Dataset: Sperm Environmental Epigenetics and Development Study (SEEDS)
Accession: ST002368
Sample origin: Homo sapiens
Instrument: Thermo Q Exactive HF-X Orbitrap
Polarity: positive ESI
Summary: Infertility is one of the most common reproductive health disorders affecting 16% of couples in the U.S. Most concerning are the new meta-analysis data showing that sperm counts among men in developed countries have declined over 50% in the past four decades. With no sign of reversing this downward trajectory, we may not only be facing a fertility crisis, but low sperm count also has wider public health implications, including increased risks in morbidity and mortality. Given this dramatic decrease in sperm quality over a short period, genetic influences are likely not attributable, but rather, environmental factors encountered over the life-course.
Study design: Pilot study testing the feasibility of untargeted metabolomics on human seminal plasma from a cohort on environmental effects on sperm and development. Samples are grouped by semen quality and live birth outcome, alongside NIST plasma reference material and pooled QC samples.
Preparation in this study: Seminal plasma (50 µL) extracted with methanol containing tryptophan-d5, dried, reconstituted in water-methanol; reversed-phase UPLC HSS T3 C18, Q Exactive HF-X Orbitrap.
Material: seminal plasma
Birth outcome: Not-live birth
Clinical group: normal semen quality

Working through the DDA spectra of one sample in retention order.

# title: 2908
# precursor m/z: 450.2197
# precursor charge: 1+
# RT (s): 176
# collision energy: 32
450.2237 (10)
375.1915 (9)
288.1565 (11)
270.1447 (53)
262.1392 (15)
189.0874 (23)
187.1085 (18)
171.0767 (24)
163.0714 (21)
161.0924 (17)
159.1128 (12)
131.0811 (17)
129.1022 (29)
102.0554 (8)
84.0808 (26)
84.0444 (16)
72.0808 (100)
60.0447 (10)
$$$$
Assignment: Main product ions: 270.1447 C12H20N3O4+, 129.1022 C6H13N2O+, 72.0808 C4H10N+. C17H32N5O9+; most likely C17H31N5O9 as [M+H]+. No structure assigned. Class: Polypeptides.

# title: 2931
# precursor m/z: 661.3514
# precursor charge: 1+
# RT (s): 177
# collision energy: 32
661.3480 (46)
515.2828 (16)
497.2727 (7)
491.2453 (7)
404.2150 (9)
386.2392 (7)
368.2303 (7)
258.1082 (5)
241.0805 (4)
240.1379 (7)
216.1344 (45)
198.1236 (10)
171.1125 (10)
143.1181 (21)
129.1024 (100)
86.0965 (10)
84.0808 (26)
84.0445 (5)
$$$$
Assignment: Fragments: 216.1344 C9H18N3O3+, 129.1024 C6H13N2O+. C27H49N8O11+; most likely C27H48N8O11 as [M+H]+. No structure assigned. Class: Carboxylic acids and derivatives.

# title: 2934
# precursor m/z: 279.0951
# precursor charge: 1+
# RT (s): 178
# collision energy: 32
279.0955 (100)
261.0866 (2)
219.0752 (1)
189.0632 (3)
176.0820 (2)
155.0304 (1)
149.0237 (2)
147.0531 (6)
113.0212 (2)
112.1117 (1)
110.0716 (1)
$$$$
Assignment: Peaks explained: 189.0632 C8H10N2NaO2+, 149.0237 C8H5O3+, 147.0531 C6H8N2NaO+. C11H16N2NaO5+; most likely C11H16N2O5 as [M+Na]+. No structure assigned.
Possible structures for C11H16N2O5 [M+Na]+ (probability): 1-(beta-Ribofuranosyl)-1,4-dihydronicotinamide, NC(=O)C1=CN(C2OC(CO)C(O)C2O)C=CC1 34%; O=C(NC1OC(CO)C(O)C1O)C1C=NC=CC1 16%; NC(=O)C1(C2OC(CO)C(O)C2O)C=CC=CN1 12%; something else 38%

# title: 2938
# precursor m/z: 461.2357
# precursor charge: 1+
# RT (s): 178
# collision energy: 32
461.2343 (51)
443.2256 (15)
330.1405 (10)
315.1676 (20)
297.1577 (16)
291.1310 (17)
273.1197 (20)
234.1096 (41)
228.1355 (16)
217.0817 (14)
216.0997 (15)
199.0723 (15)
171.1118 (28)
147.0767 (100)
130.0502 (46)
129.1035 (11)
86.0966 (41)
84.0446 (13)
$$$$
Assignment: Assigned ions: 443.2256 C18H31N6O7+, 291.1310 C10H19N4O6+, 273.1197 C10H17N4O5+, 147.0767 C5H11N2O3+, 130.0502 C5H8NO3+, 86.0966 C5H12N+. C18H33N6O8+; most likely C18H32N6O8 as [M+H]+. No structure assigned. Class: Polypeptides.

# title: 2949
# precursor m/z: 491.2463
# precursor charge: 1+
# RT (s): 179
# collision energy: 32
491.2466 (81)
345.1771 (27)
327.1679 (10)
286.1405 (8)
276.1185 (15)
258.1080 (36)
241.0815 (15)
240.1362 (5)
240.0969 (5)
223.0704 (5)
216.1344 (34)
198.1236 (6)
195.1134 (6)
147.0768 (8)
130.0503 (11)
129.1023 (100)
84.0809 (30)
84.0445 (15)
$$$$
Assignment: Composition C19H35N6O9+; not identified further. Another ion of the same compound would help confirm this.

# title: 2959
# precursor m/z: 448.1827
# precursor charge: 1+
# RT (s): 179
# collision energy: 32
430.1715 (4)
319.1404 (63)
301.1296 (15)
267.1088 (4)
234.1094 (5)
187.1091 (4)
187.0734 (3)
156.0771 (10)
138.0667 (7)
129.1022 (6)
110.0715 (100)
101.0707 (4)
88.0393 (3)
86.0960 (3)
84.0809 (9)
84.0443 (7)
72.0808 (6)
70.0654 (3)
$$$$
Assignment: Main product ions: 319.1404 C15H19N4O4+, 301.1296 C15H17N4O3+, 156.0771 C6H10N3O2+, 110.0715 C5H8N3+, 84.0809 C5H10N+, 84.0443 C4H6NO+. C20H26N5O7+; most likely C20H25N5O7 as [M+H]+. No structure assigned.
Possible structures for C20H25N5O7 [M+H]+ (probability): NC(CCC(=O)NC(Cc1cnc[nH]1)C(=O)NC(Cc1ccc(O)cc1)C(=O)O)C(=O)O (in silico) 11%; NC(CCC(=O)O)C(=O)NC(Cc1cnc[nH]1)C(=O)NC(Cc1ccc(O)cc1)C(=O)O 5%; NC(Cc1cnc[nH]1)C(=O)NC(CCC(=O)O)C(=O)NC(Cc1ccc(O)cc1)C(=O)O 5%; NC(CCC(=O)O)C(=O)NC(Cc1ccc(O)cc1)C(=O)NC(Cc1cnc[nH]1)C(=O)O 4%; something else 75%

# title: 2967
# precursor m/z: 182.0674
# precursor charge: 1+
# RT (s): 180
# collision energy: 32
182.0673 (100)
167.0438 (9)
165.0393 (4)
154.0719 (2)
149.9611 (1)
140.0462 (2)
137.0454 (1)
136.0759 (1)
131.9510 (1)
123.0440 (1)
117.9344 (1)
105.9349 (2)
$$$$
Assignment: C6H8N5O2+; most likely C6H7N5O2 as [M+H]+. No structure assigned. Class: Imidazopyrimidines.
Possible structures for C6H7N5O2 [M+H]+ (probability): 2-imino-7-methyl-3H-purine-6,8-diol, Cn1c(=O)[nH]c2[nH]c(N)nc(=O)c21 7%; 2-amino-8-methoxy-1,7-dihydropurin-6-one, COc1nc2nc(N)[nH]c(=O)c2[nH]1 4%; something else 89%

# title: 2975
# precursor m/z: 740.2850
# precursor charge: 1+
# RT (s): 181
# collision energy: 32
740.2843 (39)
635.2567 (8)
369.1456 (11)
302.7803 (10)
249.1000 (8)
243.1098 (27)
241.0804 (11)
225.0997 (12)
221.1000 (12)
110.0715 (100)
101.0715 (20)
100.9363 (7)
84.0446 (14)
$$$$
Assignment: Assigned ions: 110.0715 C5H8N3+, 101.0715 C4H9N2O+, 84.0446 C4H6NO+. C29H42N9O14+; most likely C29H41N9O14 as [M+H]+. No structure assigned. Class: Polypeptides.
Possible structures for C29H41N9O14 [M+H]+ (probability): NC(=O)CCC(NC(=O)C(CCC(=O)O)NC(=O)C1CCC(=O)N1)C(=O)NC(CCC(=O)O)C(=O)NC(Cc1cnc[nH]1)C(=O)NC(CO)C(=O)O (in silico) 15%; something else 85%

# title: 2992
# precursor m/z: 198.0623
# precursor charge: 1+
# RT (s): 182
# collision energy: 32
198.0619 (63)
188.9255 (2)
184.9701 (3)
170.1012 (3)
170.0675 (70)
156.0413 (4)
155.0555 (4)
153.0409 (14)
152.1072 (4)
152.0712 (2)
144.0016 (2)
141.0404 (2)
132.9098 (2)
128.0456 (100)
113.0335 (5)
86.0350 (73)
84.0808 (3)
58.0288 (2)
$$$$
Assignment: Peaks explained: 170.0675 C5H8N5O2+, 153.0409 C5H5N4O2+, 128.0456 C4H6N3O2+. C6H8N5O3+; most likely C6H7N5O3 as [M+H]+. No structure assigned.
Possible structures for C6H7N5O3 [M+H]+ (probability): CN1C(=O)NC(=O)C12N=C(N)NC2=O 8%; CN1C(=O)NC2=NNC=NC2(O)C1=O 7%; something else 85%

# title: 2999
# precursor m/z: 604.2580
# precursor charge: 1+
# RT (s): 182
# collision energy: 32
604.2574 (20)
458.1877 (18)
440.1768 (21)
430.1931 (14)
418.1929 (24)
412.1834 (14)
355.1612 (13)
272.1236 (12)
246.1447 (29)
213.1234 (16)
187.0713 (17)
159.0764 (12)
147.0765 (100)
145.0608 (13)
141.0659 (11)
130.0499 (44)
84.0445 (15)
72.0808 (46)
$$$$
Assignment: Main product ions: 147.0765 C5H11N2O3+, 130.0499 C5H8NO3+, 72.0808 C4H10N+. C23H38N7O12+; most likely C23H37N7O12 as [M+H]+. No structure assigned. Class: Polypeptides.

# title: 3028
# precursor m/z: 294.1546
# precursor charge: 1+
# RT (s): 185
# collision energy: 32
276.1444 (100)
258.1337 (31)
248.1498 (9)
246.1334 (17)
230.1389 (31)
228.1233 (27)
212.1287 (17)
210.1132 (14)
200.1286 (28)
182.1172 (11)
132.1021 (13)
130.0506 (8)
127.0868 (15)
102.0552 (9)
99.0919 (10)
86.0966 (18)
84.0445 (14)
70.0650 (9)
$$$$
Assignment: Fragments: 276.1444 C12H22NO6+, 258.1337 C12H20NO5+, 230.1389 C11H20NO4+. Composition C12H24NO7+; not identified further. Class: Carboxylic acids and derivatives.

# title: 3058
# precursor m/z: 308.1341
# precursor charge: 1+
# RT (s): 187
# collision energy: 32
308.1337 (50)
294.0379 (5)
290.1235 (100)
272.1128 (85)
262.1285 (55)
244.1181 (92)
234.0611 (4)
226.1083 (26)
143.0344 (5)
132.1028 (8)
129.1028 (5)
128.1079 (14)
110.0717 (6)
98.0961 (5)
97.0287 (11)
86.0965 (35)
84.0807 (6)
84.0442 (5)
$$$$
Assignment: Main product ions: 290.1235 C12H20NO7+, 272.1128 C12H18NO6+, 244.1181 C11H18NO5+. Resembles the [M+H]+ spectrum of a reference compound (CC(C)CC(NC(C=O)C(O)C(O)C(O)CO)C(=O)O, m/z 294.1547); the precursor differs by +O -H2. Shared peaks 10, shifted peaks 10. That gives C12H21NO8 ([M+H]+). The formula is firmer than the structure.

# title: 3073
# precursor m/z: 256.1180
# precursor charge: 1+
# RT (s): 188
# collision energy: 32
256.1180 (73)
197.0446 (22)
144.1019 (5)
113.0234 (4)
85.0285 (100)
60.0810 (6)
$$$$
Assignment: Main product ions: 197.0446 C9H9O5+, 144.1019 C7H14NO2+, 85.0285 C4H5O2+, 60.0810 C3H10N+. Composition C12H18NO5+; not identified further.

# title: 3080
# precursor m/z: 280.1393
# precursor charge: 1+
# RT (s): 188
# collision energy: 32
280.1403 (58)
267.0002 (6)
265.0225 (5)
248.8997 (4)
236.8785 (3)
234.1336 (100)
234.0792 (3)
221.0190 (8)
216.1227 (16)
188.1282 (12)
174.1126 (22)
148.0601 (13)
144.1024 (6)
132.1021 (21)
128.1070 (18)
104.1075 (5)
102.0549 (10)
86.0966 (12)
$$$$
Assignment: Fragment formulas: 234.1336 C10H20NO5+, 174.1126 C8H16NO3+, 132.1021 C6H14NO2+, 128.1070 C7H14NO+. C11H22NO7+; most likely C11H21NO7 as [M+H]+. No structure assigned. Class: Carboxylic acids and derivatives.

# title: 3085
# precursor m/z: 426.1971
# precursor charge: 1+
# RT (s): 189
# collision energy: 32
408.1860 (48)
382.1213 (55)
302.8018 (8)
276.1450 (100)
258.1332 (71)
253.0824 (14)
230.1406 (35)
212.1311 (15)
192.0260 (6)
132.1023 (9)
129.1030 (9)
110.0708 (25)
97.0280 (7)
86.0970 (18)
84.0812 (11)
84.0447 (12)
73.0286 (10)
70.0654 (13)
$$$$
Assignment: Assigned ions: 408.1860 C17H30NO10+, 276.1450 C12H22NO6+, 258.1332 C12H20NO5+. C17H32NO11+; most likely C17H31NO11 as [M+H]+. No structure assigned.

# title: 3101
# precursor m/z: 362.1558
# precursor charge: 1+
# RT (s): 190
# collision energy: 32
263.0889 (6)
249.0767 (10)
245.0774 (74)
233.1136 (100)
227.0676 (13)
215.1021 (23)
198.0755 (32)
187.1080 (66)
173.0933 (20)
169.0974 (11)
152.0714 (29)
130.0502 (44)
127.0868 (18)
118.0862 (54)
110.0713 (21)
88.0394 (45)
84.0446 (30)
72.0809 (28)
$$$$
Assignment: C14H24N3O8+; most likely C14H23N3O8 as [M+H]+. No structure assigned. Class: Carboxylic acids and derivatives.
Possible structures for C14H23N3O8 [M+H]+ (probability): CC(C)C(NC(=O)C(CC(=O)O)NC(=O)CCC(N)C(=O)O)C(=O)O (in silico) 11%; something else 89%

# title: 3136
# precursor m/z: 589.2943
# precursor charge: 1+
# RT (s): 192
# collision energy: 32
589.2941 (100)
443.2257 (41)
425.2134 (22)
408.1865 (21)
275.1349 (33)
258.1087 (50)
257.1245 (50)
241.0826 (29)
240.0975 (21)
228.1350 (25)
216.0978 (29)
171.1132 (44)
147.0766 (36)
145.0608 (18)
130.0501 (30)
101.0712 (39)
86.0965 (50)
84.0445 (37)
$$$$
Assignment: Assigned ions: 258.1087 C10H16N3O5+, 257.1245 C10H17N4O4+, 86.0965 C5H12N+. C23H41N8O10+; most likely C23H40N8O10 as [M+H]+. No structure assigned. Class: Polypeptides.

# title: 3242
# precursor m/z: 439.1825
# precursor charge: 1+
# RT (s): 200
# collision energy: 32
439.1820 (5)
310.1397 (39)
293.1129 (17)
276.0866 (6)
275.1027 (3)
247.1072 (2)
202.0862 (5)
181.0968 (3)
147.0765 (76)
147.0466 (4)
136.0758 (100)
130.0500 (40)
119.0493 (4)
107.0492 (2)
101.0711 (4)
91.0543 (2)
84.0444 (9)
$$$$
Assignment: Fragment formulas: 147.0765 C5H11N2O3+, 136.0758 C8H10NO+. C19H27N4O8+; most likely C19H26N4O8 as [M+H]+. No structure assigned. Class: Carboxylic acids and derivatives.
Possible structures for C19H26N4O8 [M+H]+ (probability): NC(=O)CCC(NC(=O)C(Cc1ccc(O)cc1)NC(=O)CCC(N)C(=O)O)C(=O)O (in silico) 22%; something else 78%

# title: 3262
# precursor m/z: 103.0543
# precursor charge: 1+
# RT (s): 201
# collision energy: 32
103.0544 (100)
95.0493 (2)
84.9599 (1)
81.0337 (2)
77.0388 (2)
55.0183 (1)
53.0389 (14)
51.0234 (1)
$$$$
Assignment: Main product ions: 77.0388 C6H5+, 53.0389 C4H5+. Composition C8H7+; not identified further. May be an in-source fragment.

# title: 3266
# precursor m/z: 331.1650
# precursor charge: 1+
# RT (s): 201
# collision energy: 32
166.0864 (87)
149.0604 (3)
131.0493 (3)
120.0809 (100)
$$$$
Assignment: Fragment formulas: 166.0864 C9H12NO2+, 120.0809 C8H10N+. Composition C18H23N2O4+; not identified further. Class: Carboxylic acids and derivatives.

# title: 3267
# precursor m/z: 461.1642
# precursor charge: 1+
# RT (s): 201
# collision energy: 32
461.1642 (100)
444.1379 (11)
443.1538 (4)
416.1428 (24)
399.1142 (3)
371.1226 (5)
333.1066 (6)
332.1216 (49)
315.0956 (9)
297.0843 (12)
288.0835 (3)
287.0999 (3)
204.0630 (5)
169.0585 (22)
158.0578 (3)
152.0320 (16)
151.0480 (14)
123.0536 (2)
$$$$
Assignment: Main product ions: 416.1428 C18H23N3NaO7+, 332.1216 C14H19N3NaO5+, 169.0585 C5H10N2NaO3+, 152.0320 C5H7NNaO3+. C19H26N4NaO8+; most likely C19H26N4O8 as [M+Na]+. No structure assigned.
Possible structures for C19H26N4O8 [M+Na]+ (probability): NC(=O)CCC(NC(=O)C(Cc1ccc(O)cc1)NC(=O)CCC(N)C(=O)O)C(=O)O (in silico) 11%; Glu-Tyr-Gln, NC(=O)CCC(NC(=O)C(Cc1ccc(O)cc1)NC(=O)C(N)CCC(=O)O)C(=O)O 5%; something else 84%

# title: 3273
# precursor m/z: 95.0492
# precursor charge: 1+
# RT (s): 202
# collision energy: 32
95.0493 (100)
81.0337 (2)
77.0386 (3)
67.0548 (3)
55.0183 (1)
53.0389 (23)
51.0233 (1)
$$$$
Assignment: Peaks explained: 81.0337 C5H5O+, 77.0386 C6H5+, 67.0548 C5H7+, 53.0389 C4H5+. Composition C6H7O+; not identified further.

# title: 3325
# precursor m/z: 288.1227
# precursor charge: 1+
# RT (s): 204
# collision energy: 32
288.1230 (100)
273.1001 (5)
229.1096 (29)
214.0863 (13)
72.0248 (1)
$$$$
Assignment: Composition C16H18NO4+; not identified further.

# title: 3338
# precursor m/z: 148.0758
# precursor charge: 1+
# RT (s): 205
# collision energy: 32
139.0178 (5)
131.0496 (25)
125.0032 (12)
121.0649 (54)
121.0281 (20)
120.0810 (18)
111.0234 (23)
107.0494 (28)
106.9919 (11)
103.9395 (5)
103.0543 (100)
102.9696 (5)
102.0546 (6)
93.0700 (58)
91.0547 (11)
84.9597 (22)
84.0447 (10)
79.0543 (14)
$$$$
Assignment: Fragment formulas: 121.0649 C8H9O+, 107.0494 C7H7O+, 103.0543 C8H7+, 93.0700 C7H9+. Composition C9H10NO+; not identified further.
Possible structures for C9H11NO2 [M+H-H2O]+ (probability): Phenylalanine, NC(Cc1ccccc1)C(=O)O 37%; 3-amino-3-phenylpropionic acid, NC(CC(=O)O)c1ccccc1 7%; something else 56%

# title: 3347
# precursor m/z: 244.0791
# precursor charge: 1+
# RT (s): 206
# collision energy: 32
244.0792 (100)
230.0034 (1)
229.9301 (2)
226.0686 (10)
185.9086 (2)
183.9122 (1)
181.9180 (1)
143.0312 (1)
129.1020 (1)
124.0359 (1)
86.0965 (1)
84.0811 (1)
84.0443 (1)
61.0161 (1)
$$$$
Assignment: C8H15NNaO6+; most likely C8H15NO6 as [M+Na]+. No structure assigned. Class: Organooxygen compounds.
Possible structures for C8H15NO6 [M+Na]+ (probability): N-Acetyl-D-Mannosamine, CC(=O)NC(C=O)C(O)C(O)C(O)CO 30%; N-acetylglucosamine, CC(=O)NC1C(O)OC(CO)C(O)C1O 8%; something else 62%

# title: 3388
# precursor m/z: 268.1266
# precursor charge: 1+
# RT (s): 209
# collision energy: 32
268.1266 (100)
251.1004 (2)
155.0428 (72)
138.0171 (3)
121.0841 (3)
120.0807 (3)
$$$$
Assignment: C10H19N3NaO4+; most likely C10H19N3O4 as [M+Na]+. No structure assigned. Class: Carboxylic acids and derivatives.

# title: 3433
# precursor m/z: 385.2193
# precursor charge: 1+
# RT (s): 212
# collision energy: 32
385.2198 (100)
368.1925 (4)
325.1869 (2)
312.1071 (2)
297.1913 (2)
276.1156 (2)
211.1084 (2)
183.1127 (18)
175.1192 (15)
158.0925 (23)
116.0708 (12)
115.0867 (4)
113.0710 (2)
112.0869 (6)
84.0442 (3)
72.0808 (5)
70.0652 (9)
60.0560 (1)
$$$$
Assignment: Assigned ions: 183.1127 C9H15N2O2+, 175.1192 C6H15N4O2+, 158.0925 C6H12N3O2+, 116.0708 C5H10NO2+. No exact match. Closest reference: Pyroglutamylisoleucylarginine, CCC(C)C(NC(=O)C1CCC(=O)N1)C(=O)NC(CCCN=C(N)N)C(=O)O ([M+H]+ 399.2350), shifted by -14.0157 (-CH2). (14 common, 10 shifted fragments) So [M+H]+ of C16H28N6O5. Likely change: one CH2 fewer (demethylated form or lower homolog). The scaffold is a hypothesis.

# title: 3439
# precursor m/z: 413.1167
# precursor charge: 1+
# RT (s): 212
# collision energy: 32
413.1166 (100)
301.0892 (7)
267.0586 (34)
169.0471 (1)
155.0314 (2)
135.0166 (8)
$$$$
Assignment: Assigned ions: 267.0586 C9H12N2NaO6+, 155.0314 C5H8NaO4+, 135.0166 C4H4N2NaO2+. C15H22N2NaO10+; most likely C15H22N2O10 as [M+Na]+. No structure assigned. Class: Pyrimidine nucleosides.

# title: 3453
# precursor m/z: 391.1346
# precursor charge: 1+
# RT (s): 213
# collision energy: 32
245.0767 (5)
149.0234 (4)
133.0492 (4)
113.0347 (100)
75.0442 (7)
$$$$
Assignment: C15H23N2O10+; most likely C15H22N2O10 as [M+H]+. No structure assigned.
